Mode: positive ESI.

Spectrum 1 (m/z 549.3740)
57.0707 3 C4H9+
71.0863 1 C5H11+
77.9383 1
81.0702 1 C6H9+
85.1016 1 C6H13+
89.0602 3
95.0860 1 C7H11+
97.1017 1 C7H13+
107.0871 1
109.1018 1 C8H13+
114.9530 1
119.0859 1 C9H11+
123.0417 5 C5H8NaO2+
133.0871 2
163.0756 1 C10H11O2+
165.0540 1 C9H9O3+
179.0695 1 C10H11O3+
209.0815 9 C11H13O4+
211.0938 12 C9H16NaO4+
249.1491 1 C15H21O3+
267.1235 3 C14H19O5+
341.3105 3
368.1121 1
388.4227 1
393.3051 1
489.8860 1
531.3714 1
549.3738 100 precursor
Assignment: Ion C30H54NaO7+, likely [M+Na]+ of C30H54O7; structure open. This ion alone may not settle the call. Confidence 0.91. Retention 5.8 min.

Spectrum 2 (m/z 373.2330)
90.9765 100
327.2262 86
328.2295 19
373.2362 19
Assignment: No confident match or formula. Retention 7.4 min.

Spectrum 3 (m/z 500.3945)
57.0704 5 C4H9+
71.0861 8 C5H11+
81.0698 31 C6H9+
83.0861 6 C6H11+
95.0861 10 C7H11+
99.0449 7 C5H7O2+
101.0596 16 C5H9O2+
107.0866 8
109.1012 23 C8H13+
121.1022 8 C9H13+
125.0611 9
129.0558 7
149.0961 23 C10H13O+
163.1113 18 C11H15O+
167.1066 23 C10H15O2+
181.1240 7
191.1064 31 C12H15O2+
197.1198 7
209.1171 100 C12H17O3+
210.1200 15
227.1310 10 C15H17NO+•
447.3521 6
465.3573 77 C28H49O5+ loss of H2O + NH3
466.3603 29
Assignment: Ion C28H54NO6+, likely [M+NH4]+ of C28H50O6; structure open. Confidence 0.97. Retention 5.8 min.

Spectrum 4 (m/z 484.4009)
55.0550 12 C4H7+
81.0699 18 C6H9+
83.0862 10 C6H11+
85.0648 27 C5H9O+
95.0863 11 C7H11+
99.0439 100 C5H7O2+
101.0596 44 C5H9O2+
105.0707 11 C8H9+
111.0814 12 C7H11O+
113.0595 32 C6H9O2+
119.0870 9
125.0611 9
129.0545 15 C6H9O3+
133.1011 40 C10H13+
135.1183 11
142.9402 10
147.1169 17 C11H15+
151.1137 9
153.1292 12
157.1025 9
175.1117 57 C12H15O+
193.1222 70 C12H17O2+
194.1288 13 C12H18O2+•
195.1409 28
211.1325 82 C12H19O3+
212.1396 12
213.1486 21 C12H21O3+
447.3549 11
Assignment: Ion C28H54NO5+, likely [M+NH4]+ of C28H50O5; structure open. Confidence 0.94. Retention 5.9 min.

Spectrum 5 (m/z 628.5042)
57.0703 39 C4H9+
67.0545 5 C5H7+
69.0700 7 C5H9+
71.0857 46 C5H11+
73.0650 5 C4H9O+
81.0699 11 C6H9+
83.0856 10 C6H11+
85.1011 29 C6H13+
87.0441 8 C4H7O2+
89.0596 100 C4H9O2+
93.0700 8 C7H9+
95.0490 5 C6H7O+
95.0855 11 C7H11+
97.1011 7 C7H13+
99.0439 7 C5H7O2+
107.0855 8 C8H11+
109.0648 5 C7H9O+
109.1011 9 C8H13+
117.0910 8 C6H13O2+
121.1012 7 C9H13+
125.0963 10
133.0859 65 C6H13O3+
153.0907 8 C9H13O2+
167.1065 5 C10H15O2+
177.1124 21 C8H17O4+
183.1015 7 C10H15O3+
195.1015 6 C11H15O3+
447.3466 13
Assignment: Ion C32H70NO10+, likely [M+NH4]+ of C32H66O10; structure open. Class: Organooxygen compounds. Confidence 0.93. Retention 5.5 min.
Chance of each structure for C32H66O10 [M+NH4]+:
- CCCCCCCCCCCCCCOCCOCCOCCOCCOCCOCCOCCOCCOCCO: 50%
- not listed: 50%

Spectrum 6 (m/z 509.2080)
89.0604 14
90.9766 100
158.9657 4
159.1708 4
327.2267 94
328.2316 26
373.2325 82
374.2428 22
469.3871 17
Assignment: No annotation. Retention 6.6 min.

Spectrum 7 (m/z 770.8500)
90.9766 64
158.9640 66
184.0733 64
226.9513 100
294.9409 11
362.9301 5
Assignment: Unassigned. Retention 6.9 min.

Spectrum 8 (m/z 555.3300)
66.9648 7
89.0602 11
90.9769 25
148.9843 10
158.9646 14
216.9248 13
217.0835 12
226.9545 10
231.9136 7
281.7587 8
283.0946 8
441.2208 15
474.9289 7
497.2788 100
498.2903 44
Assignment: Unassigned. Retention 6.4 min.

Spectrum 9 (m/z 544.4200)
57.0703 35 C4H9+
71.0857 34 C5H11+
81.0699 53 C6H9+
83.0861 22 C6H11+
85.1011 26 C6H13+
95.0490 60 C6H7O+
95.0854 41 C7H11+
97.0656 20 C6H9O+
97.1020 44 C7H13+
99.0439 47 C5H7O2+
109.1010 29 C8H13+
123.0803 72
125.0975 45
155.0720 17 C11H9N+•
165.0905 32 C10H13O2+
179.1088 21
183.1040 20 C13H13N+•
189.1147 37 C12H15NO+•
207.1013 46 C12H15O3+
225.1120 35 C12H17O4+
227.1274 78 C12H19O4+
243.1216 46 C12H19O5+
245.1375 59 C12H21O5+
341.3047 100 C21H41O3+
447.3556 20
509.3847 57 C30H53O6+ loss of H2O + NH3
510.3979 17
511.3991 49
Assignment: Composition C30H58NO7+; not identified further. Confidence 0.99. Retention 5.8 min.

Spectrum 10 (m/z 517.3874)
233.1184 11 C14H17O3+
235.1318 4
261.1454 67 C14H22NaO3+
262.1525 10
451.3843 8
517.3876 100 precursor
Assignment: Ion C30H54NaO5+, likely [M+Na]+ of C30H54O5; structure open. Confidence 0.97. Retention 6.0 min.

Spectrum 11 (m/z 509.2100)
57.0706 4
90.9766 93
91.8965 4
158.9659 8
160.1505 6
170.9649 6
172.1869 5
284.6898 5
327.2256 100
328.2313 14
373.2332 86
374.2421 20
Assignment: Unassigned. Retention 7.3 min.

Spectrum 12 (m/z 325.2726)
57.0702 25 C4H9+
67.0545 37 C5H7+
69.0700 38 C5H9+
71.0857 30 C5H11+
81.0699 79 C6H9+
83.0854 37 C6H11+
85.0647 23 C5H9O+
93.0698 27 C7H9+
95.0158 27
95.0853 100 C7H11+
97.0646 18 C6H9O+
97.1011 30 C7H13+
99.0803 28 C6H11O+
107.0855 34 C8H11+
109.1011 62 C8H13+
121.1012 43 C9H13+
123.1167 34 C9H15+
125.0965 18
133.1010 23 C10H13+
135.1169 25 C10H15+
149.1343 20
223.0749 29
233.0369 18
251.0736 32
261.8941 19
289.2564 19
307.2669 58
308.2699 21
Assignment: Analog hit: FA 16:1 | [M+H-H2O]+ | delta +88.0524 | +C4H8O2. Ion formula C20H37O3+. Treat the relationship as a lead only. Retention 5.1 min.

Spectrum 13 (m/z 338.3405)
55.0546 26 C4H7+
57.0703 52 C4H9+
67.0544 17 C5H7+
69.0701 64 C5H9+
71.0857 38 C5H11+
81.0699 51 C6H9+
83.0855 79 C6H11+
85.1011 25 C6H13+
93.0698 17 C7H9+
95.0854 55 C7H11+
97.0646 19 C6H9O+
97.1010 73 C7H13+
100.0756 22 C5H10NO+
107.0854 21 C8H11+
109.1011 34 C8H13+
111.0804 19 C7H11O+
111.1167 34 C8H15+
114.0913 27 C6H12NO+
121.1011 29 C9H13+
123.1167 18 C9H15+
125.0961 16
128.1069 17 C7H14NO+
135.1168 38 C10H15+
149.1324 25 C11H17+
163.1479 16 C12H19+
303.3033 35 C22H39+ loss of H2O + NH3
321.3142 37 C22H41O+ loss of NH3
338.3406 100 precursor
Assignment: Composition C22H44NO+; not identified further. Class: Fatty Acyls. Confidence 1.00. Retention 5.7 min.

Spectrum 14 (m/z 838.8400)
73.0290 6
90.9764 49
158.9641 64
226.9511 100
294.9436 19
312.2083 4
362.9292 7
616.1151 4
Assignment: Unassigned. Retention 7.1 min.

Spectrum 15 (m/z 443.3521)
57.0703 21 C4H9+
67.0545 11 C5H7+
69.0700 20 C5H9+
71.0857 22 C5H11+
81.0699 28 C6H9+
83.0854 16 C6H11+
85.1011 15 C6H13+
93.0698 11 C7H9+
95.0853 33 C7H11+
97.0646 10 C6H9O+
97.1010 18 C7H13+
107.0854 12 C8H11+
109.1010 20 C8H13+
111.1169 10 C8H15+
121.1011 12 C9H13+
123.1181 11
127.0753 15 C7H11O2+
133.1012 11 C10H13+
135.1185 10
145.1028 8
147.1169 8 C11H15+
151.1479 9 C11H19+
183.1166 8 C14H15+
197.1327 9 C15H17+
239.1790 28 C18H23+
257.1892 18 C18H25O+
425.3425 13 C29H45O2+ loss of H2O
443.3522 100 precursor
Assignment: Composition C29H47O3+; not identified further. Confidence 1.00. Retention 5.6 min.

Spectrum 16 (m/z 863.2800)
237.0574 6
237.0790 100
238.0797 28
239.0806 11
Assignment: Unassigned. Retention 6.6 min.

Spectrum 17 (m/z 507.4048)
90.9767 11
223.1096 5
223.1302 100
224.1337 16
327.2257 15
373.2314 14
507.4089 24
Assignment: No confident match or formula. Retention 6.0 min.

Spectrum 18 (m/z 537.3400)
59.0495 33 C3H7O+
67.0545 26 C5H7+
71.0857 35 C5H11+
81.0699 39 C6H9+
83.0855 29 C6H11+
89.0596 50
93.0698 44 C7H9+
95.0854 41 C7H11+
97.1010 51 C7H13+
99.0440 26 C5H7O2+
107.0854 62 C8H11+
109.1011 47 C8H13+
119.0855 28 C9H11+
121.0647 25 C8H9O+
123.0804 33
125.0961 91
127.1119 27 C8H15O+
135.0803 30 C9H11O+
143.1067 27 C8H15O2+
149.0979 25
153.0910 25 C9H13O2+
189.1146 43
193.1223 54 C12H17O2+
227.1273 51 C12H19O4+
245.1417 32
275.1996 45 C18H27O2+
447.3464 29 C28H47O4+ loss of C2H2O4
537.3433 100 precursor
Assignment: Composition C30H49O8+; not identified further. Confidence 0.93. Retention 5.2 min.

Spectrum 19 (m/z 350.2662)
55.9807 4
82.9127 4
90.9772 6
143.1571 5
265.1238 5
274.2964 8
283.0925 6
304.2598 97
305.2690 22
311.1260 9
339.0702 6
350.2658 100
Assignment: No annotation. Retention 7.1 min.

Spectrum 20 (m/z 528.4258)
57.0707 10 C4H9+
71.0863 9 C5H11+
73.0291 8 C3H5O2+
81.0698 36 C6H9+
89.0604 8
101.0596 15 C5H9O2+
107.0861 6 C8H11+
109.1024 10
121.1026 10
125.0613 10
131.0869 4
145.1020 4 C11H13+
149.0960 23 C10H13O+
163.1138 14
167.1066 23 C10H15O2+
181.1234 6 C11H17O2+
191.1065 24 C12H15O2+
193.1237 4
209.1171 100 C12H17O3+
210.1206 19
227.1310 8
375.2144 11
447.3523 4
493.3881 58 C30H53O5+ loss of H2O + NH3
494.3920 27
Assignment: Ion C30H58NO6+, likely [M+NH4]+ of C30H54O6; structure open. Confidence 0.94. Retention 6.0 min.

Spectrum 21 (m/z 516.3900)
57.0703 32 C4H9+
67.0544 16 C5H7+
69.0707 15 C5H9+
71.0857 14 C5H11+
81.0699 25 C6H9+
83.0854 24 C6H11+
93.0698 16 C7H9+
95.0490 38 C6H7O+
95.0854 26 C7H11+
97.1011 32 C7H13+
107.0855 19 C8H11+
109.1012 20 C8H13+
111.0803 28 C7H11O+
121.1012 16 C9H13+
125.0960 38
127.1117 17 C8H15O+
153.0910 21 C9H13O2+
165.0908 36 C10H13O2+
183.1015 100 C10H15O3+
189.1148 26 C12H15NO+•
213.1122 16 C11H17O4+
227.1275 65 C12H19O4+
245.1377 40 C12H21O5+
283.2624 36 C18H35O2+
311.2572 25 C19H35O3+
357.2264 24 C19H33O6+
447.3467 15
481.3522 35 C28H49O6+ loss of H2O + NH3
Assignment: Composition C28H54NO7+; not identified further. Class: Glycerolipids. Confidence 0.97. Retention 5.6 min.

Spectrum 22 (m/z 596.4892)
81.0703 7 C6H9+
89.0603 6
90.9771 8
101.0604 8 C5H9O2+
111.0815 6 C7H11O+
125.0976 25
133.1027 19
135.0817 8
139.0768 7
139.1130 8
145.1028 9
149.0978 18
151.0766 5
151.1136 23
153.0911 26 C9H13O2+
158.9656 7
165.0917 6 C10H13O2+
167.1067 63 C10H15O2+
168.1116 9
177.0928 8
183.1037 15 C13H13N+•
195.1016 100 C11H15O3+
196.1066 7
213.1133 8 C11H17O4+
259.1718 16
277.1785 39 C17H25O3+
278.1874 5
295.1896 30 C17H27O4+
Assignment: Ion C35H66NO6+, likely [M+NH4]+ of C35H62O6; structure open. Confidence 0.93. Retention 6.3 min.

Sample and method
Species: Homo sapiens
Instrument: Q Exactive
Preparation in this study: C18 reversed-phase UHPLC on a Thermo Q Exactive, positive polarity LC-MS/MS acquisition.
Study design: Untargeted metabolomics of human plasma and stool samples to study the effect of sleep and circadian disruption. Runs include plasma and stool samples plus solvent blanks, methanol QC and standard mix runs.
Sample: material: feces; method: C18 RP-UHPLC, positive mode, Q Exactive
Project: ONR HumanStudy
